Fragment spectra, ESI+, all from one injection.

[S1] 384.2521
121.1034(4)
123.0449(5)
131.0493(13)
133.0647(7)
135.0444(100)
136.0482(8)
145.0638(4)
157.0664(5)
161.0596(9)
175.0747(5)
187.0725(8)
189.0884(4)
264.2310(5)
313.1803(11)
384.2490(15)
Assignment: Formula C24H33NO3, ion [M+H]+. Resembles guineensine (CC(C)CNC(=O)C=CC=CCCCCCCC=Cc1ccc2c(c1)OCO2) but not peak for peak; possibly an isomer. Chain, branch and double-bond positions are not determined. RT 10.4 min.
Assigned peaks: 123.0449 C7H7O2+ | 131.0493 C9H7O+ | 133.0647 C9H9O+ | 135.0444 C8H7O2+ | 145.0638 C10H9O+ | 161.0596 C10H9O2+ | 175.0747 C11H11O2+ | 384.2490 C24H34NO3+ (precursor)

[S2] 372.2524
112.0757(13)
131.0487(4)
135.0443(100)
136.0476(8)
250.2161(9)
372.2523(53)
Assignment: Ion C23H34NO3+, likely [M+H]+ of C23H33NO3; structure open. Class: Benzodioxoles. Estimated probability 0.96. RT 10.1 min.
Candidates for C23H33NO3 [M+H]+, with the chance of each: 11-(1,3-benzodioxol-5-yl)-1-piperidin-1-ylundec-10-en-1-one, O=C(CCCCCCCCC=Cc1ccc2c(c1)OCO2)N1CCCCC1 (in silico) 0.22 | something else 0.78
Assigned peaks: 112.0757 C6H10NO+ | 131.0487 C9H7O+ | 135.0443 C8H7O2+ | 250.2161 C16H28NO+ (loss of C7H6O2) | 372.2523 C23H34NO3+ (precursor)

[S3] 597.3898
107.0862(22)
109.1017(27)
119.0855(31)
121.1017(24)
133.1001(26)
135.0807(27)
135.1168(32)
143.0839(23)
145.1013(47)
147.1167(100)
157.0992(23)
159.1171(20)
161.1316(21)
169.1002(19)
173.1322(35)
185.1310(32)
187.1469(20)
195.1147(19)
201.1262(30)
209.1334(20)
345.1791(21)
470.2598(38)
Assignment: Ion formula C40H53O4+; adduct and structure open. Class: Prenol lipids. Estimated probability 1.00. RT 11.5 min.
Assigned peaks: 107.0862 C8H11+ | 109.1017 C8H13+ | 119.0855 C9H11+ | 121.1017 C9H13+ | 135.0807 C9H11O+ | 135.1168 C10H15+ | 145.1013 C11H13+ | 147.1167 C11H15+ | 159.1171 C12H15+ | 161.1316 C12H17+ | 169.1002 C13H13+ | 173.1322 C13H17+ | 187.1469 C14H19+ | 201.1262 C14H17O+ | 209.1334 C16H17+

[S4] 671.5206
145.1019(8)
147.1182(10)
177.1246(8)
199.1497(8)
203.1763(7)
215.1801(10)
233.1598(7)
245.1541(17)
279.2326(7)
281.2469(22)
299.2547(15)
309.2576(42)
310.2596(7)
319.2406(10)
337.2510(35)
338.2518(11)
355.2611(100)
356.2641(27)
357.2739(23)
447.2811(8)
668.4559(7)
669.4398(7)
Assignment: Ion C42H71O6+, likely [M+H]+ of C42H70O6; structure open. Class: Steroids and steroid derivatives. Estimated probability 0.92. RT 12.9 min.
Assigned peaks: 145.1019 C11H13+ | 215.1801 C16H23+ | 245.1541 C16H21O2+ | 279.2326 C18H31O2+ | 281.2469 C18H33O2+ | 309.2576 C23H33+ | 319.2406 C24H31+ | 337.2510 C24H33O+ | 355.2611 C24H35O2+

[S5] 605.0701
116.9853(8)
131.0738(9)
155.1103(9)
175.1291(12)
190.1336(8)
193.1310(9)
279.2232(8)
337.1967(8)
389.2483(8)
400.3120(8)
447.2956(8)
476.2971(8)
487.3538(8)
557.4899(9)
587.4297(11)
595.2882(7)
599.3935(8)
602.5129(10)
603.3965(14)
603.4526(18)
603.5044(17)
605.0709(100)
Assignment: Unknown. RT 13.2 min.

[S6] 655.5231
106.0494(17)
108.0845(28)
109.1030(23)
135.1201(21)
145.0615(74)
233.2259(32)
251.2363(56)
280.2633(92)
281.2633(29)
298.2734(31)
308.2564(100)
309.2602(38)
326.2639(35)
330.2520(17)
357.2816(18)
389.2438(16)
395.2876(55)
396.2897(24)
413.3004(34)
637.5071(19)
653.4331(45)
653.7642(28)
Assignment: Ion C37H71N2O7+, likely [M+H]+ of C37H70N2O7; structure open. Class: Carboxylic acids and derivatives. Estimated probability 0.95. RT 13.4 min.
Candidates for C37H70N2O7 [M+H]+, with the chance of each: CC(C)CCCCCCCCCCCC(=O)OC(CCCCCCCCCCCC(C)C)CC(=O)NCC(=O)NC(CO)C(=O)O 0.49 | NAGlySer 15:0/17:0, CCCCCCCCCCCCCCC(=O)OC(CCCCCCCC)CCCCCCCC(=O)NCC(=O)NC(CO)C(=O)O 0.05 | something else 0.46
Assigned peaks: 106.0494 C3H8NO3+ | 145.0615 C5H9N2O3+ | 233.2259 C17H29+ | 251.2363 C17H31O+ | 280.2633 C18H34NO+ | 298.2734 C18H36NO2+ | 308.2564 C19H34NO2+ | 413.3004 C22H41N2O5+

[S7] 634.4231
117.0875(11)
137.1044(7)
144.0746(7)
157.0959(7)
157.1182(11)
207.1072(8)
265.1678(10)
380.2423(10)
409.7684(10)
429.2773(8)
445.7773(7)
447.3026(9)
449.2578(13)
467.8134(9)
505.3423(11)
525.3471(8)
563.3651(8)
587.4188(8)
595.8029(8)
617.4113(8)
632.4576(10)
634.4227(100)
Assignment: Unassigned. RT 12.9 min.

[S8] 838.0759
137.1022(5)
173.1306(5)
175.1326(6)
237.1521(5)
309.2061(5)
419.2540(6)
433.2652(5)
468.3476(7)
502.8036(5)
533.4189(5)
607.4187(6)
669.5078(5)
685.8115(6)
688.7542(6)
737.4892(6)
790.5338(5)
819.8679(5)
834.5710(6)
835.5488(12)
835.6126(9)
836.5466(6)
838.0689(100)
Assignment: Not annotated. RT 12.7 min.

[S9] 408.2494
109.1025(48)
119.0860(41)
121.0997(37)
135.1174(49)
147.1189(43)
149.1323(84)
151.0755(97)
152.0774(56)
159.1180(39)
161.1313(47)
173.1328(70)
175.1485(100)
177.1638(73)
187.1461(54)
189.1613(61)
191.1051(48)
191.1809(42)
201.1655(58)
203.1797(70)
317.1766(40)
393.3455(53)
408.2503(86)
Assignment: Ion C24H35NNaO3+, likely [M+Na]+ of C24H35NO3; structure open. Class: Benzodioxoles. Another ion of the same compound would help confirm this. Estimated probability 0.92. RT 10.4 min.
Assigned peaks: 119.0860 C9H11+ | 135.1174 C10H15+ | 149.1323 C11H17+ | 151.0755 C9H11O2+ | 173.1328 C13H17+ | 175.1485 C13H19+ | 177.1638 C13H21+ | 191.1051 C10H16NaO2+ | 203.1797 C15H23+ | 408.2503 C24H35NNaO3+ (precursor)

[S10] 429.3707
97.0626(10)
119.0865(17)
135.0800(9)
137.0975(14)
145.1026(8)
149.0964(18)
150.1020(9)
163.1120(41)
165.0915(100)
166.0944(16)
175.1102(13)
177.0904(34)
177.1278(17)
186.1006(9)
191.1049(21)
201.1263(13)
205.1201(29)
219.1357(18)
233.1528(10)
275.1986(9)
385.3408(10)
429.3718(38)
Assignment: Ion formula C29H49O2+; adduct and structure open. Estimated probability 0.97. RT 13.2 min.
Assigned peaks: 135.0800 C9H11O+ | 149.0964 C10H13O+ | 163.1120 C11H15O+ | 165.0915 C10H13O2+ | 177.0904 C11H13O2+ | 177.1278 C12H17O+ | 201.1263 C14H17O+ | 233.1528 C15H21O2+ (loss of C14H28) | 429.3718 C29H49O2+ (precursor)

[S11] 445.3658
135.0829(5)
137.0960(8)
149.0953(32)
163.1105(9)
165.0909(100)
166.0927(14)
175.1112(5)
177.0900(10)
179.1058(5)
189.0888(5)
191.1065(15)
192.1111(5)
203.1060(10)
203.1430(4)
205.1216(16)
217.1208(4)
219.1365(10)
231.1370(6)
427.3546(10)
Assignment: Ion formula C29H49O3+; adduct and structure open. Estimated probability 1.00. RT 11.0 min.
Assigned peaks: 137.0960 C9H13O+ | 149.0953 C10H13O+ | 165.0909 C10H13O2+ | 175.1112 C12H15O+ | 177.0900 C11H13O2+ | 179.1058 C11H15O2+ | 191.1065 C12H15O2+ | 203.1060 C13H15O2+ | 203.1430 C14H19O+ | 205.1216 C13H17O2+ | 231.1370 C15H19O2+ | 427.3546 C29H47O2+ (loss of H2O)

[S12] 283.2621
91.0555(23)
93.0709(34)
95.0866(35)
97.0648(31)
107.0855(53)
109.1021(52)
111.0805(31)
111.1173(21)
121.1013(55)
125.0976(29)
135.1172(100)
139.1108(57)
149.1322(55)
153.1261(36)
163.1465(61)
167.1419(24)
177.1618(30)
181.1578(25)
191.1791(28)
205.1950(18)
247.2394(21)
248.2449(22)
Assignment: Ion C18H35O2+, likely [M+H]+ of C18H34O2; structure open. Estimated probability 0.90. RT 11.4 min.
Assigned peaks: 97.0648 C6H9O+ (loss of C12H26O) | 107.0855 C8H11+ (loss of C10H24O2) | 109.1021 C8H13+ (loss of C10H22O2) | 111.0805 C7H11O+ (loss of C11H24O) | 111.1173 C8H15+ (loss of C10H20O2) | 121.1013 C9H13+ (loss of C9H22O2) | 135.1172 C10H15+ (loss of C8H20O2) | 139.1108 C9H15O+ (loss of C9H20O) | 149.1322 C11H17+ (loss of C7H18O2) | 181.1578 C12H21O+ (loss of C6H14O) | 205.1950 C15H25+ (loss of C3H10O2)

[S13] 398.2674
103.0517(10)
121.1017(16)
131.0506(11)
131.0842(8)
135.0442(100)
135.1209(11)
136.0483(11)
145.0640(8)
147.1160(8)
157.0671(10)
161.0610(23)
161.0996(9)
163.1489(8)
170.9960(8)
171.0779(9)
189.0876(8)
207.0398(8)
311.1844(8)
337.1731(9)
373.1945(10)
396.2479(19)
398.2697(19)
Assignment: Ion formula C25H36NO3+; adduct and structure open. Class: Benzodioxoles. Estimated probability 0.96. RT 10.6 min.
Assigned peaks: 121.1017 C9H13+ | 135.0442 C8H7O2+ | 145.0640 C10H9O+ | 147.1160 C11H15+ | 163.1489 C12H19+ | 398.2697 C25H36NO3+ (precursor)

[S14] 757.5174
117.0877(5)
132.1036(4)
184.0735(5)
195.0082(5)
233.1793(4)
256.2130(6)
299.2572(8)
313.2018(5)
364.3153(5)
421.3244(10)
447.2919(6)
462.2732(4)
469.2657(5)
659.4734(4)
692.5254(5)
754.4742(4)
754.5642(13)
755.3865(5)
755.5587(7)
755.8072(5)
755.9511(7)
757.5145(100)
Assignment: No confident match or formula. RT 12.4 min.

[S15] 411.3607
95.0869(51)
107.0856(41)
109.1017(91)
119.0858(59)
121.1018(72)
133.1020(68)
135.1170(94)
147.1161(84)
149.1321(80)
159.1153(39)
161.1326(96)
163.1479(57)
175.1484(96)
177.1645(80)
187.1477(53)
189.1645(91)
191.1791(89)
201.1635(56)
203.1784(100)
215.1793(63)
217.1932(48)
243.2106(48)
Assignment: Level 3: related to the [M+H]+ ion of Soyaspongenol C, CC1(C)C=CC2(C)CCC3(C)C(=CCC4C5(C)CCC(O)C(C)(CO)C5CCC43C)C2C1, with -CH2O (-30.0106 Da). (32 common, 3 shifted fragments) So [M+H]+ of C29H46O. The scaffold is a hypothesis. RT 10.4 min.
Assigned peaks: 107.0856 C8H11+ | 109.1017 C8H13+ | 119.0858 C9H11+ | 121.1018 C9H13+ | 133.1020 C10H13+ | 135.1170 C10H15+ | 147.1161 C11H15+ | 149.1321 C11H17+ | 161.1326 C12H17+ | 163.1479 C12H19+ | 175.1484 C13H19+ | 177.1645 C13H21+ | 187.1477 C14H19+ | 189.1645 C14H21+ | 191.1791 C14H23+ | 201.1635 C15H21+ | 203.1784 C15H23+ | 215.1793 C16H23+ (loss of C13H24O)

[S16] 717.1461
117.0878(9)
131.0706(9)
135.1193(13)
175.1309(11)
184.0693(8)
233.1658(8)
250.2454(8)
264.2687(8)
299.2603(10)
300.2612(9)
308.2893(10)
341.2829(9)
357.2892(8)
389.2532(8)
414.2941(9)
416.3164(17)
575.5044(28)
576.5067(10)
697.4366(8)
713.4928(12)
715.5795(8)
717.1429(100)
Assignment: No annotation. RT 13.1 min.

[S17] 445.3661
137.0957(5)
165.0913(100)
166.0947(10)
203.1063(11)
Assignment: Ion formula C29H49O3+; adduct and structure open. Estimated probability 0.99. RT 10.4 min.
Assigned peaks: 137.0957 C9H13O+ | 165.0913 C10H13O2+ | 203.1063 C13H15O2+

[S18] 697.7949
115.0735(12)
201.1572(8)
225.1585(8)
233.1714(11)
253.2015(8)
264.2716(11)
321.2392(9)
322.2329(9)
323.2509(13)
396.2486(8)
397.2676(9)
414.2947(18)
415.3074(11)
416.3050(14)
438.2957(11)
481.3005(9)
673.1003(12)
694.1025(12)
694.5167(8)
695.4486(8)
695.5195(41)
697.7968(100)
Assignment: Unassigned. RT 13.0 min.

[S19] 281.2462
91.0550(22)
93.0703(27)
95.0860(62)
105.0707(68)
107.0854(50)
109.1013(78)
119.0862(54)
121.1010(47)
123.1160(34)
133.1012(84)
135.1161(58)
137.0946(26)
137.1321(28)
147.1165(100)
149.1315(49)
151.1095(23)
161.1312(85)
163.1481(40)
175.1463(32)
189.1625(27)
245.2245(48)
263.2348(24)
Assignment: Ion formula C18H33O2+; adduct and structure open. Estimated probability 1.00. RT 10.9 min.
Assigned peaks: 91.0550 C7H7+ (loss of C11H26O2) | 93.0703 C7H9+ (loss of C11H24O2) | 95.0860 C7H11+ (loss of C11H22O2) | 105.0707 C8H9+ (loss of C10H24O2) | 107.0854 C8H11+ (loss of C10H22O2) | 109.1013 C8H13+ (loss of C10H20O2) | 119.0862 C9H11+ (loss of C9H22O2) | 121.1010 C9H13+ (loss of C9H20O2) | 123.1160 C9H15+ (loss of C9H18O2) | 133.1012 C10H13+ (loss of C8H20O2) | 135.1161 C10H15+ (loss of C8H18O2) | 137.1321 C10H17+ (loss of C8H16O2) | 147.1165 C11H15+ (loss of C7H18O2) | 149.1315 C11H17+ (loss of C7H16O2) | 163.1481 C12H19+ (loss of C6H14O2)

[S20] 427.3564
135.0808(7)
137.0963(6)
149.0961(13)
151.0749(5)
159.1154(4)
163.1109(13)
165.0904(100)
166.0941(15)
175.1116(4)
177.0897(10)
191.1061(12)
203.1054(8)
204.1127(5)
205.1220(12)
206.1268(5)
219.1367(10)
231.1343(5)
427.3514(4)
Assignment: Ion formula C29H47O2+; adduct and structure open. Class: Prenol lipids. Estimated probability 0.94. RT 11.0 min.
Candidates for C29H46O2 [M+H]+, with the chance of each: CC(C)=CCCC(C)=CCCC(C)CCCC1(C)CCc2c(C)c(O)c(C)c(C)c2O1 0.48 | something else 0.52
Assigned peaks: 135.0808 C9H11O+ | 137.0963 C9H13O+ | 149.0961 C10H13O+ | 151.0749 C9H11O2+ | 163.1109 C11H15O+ | 165.0904 C10H13O2+ | 175.1116 C12H15O+ | 191.1061 C12H15O2+ | 203.1054 C13H15O2+ | 205.1220 C13H17O2+ | 219.1367 C14H19O2+

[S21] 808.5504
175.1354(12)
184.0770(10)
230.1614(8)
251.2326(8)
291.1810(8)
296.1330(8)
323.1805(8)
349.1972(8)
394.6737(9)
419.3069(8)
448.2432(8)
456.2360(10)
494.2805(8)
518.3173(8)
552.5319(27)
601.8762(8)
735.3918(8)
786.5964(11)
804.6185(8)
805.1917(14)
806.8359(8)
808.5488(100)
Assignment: No confident match or formula. RT 12.6 min.

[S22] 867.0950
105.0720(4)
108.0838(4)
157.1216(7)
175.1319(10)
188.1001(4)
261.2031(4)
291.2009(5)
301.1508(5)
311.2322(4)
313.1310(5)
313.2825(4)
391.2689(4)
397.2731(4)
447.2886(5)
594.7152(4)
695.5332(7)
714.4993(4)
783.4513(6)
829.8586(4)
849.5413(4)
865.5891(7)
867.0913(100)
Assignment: No confident match or formula. RT 12.9 min.

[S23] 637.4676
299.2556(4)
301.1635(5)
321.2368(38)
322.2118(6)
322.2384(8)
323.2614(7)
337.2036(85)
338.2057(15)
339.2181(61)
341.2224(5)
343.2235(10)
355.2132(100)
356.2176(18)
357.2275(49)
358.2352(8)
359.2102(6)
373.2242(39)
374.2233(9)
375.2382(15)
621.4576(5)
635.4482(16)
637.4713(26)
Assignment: Not annotated. RT 10.2 min.

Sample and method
Species: Homo sapiens
Instrument: maXis
Material: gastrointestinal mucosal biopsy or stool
Method: aqueous extract, maXis
Study: Human dataset
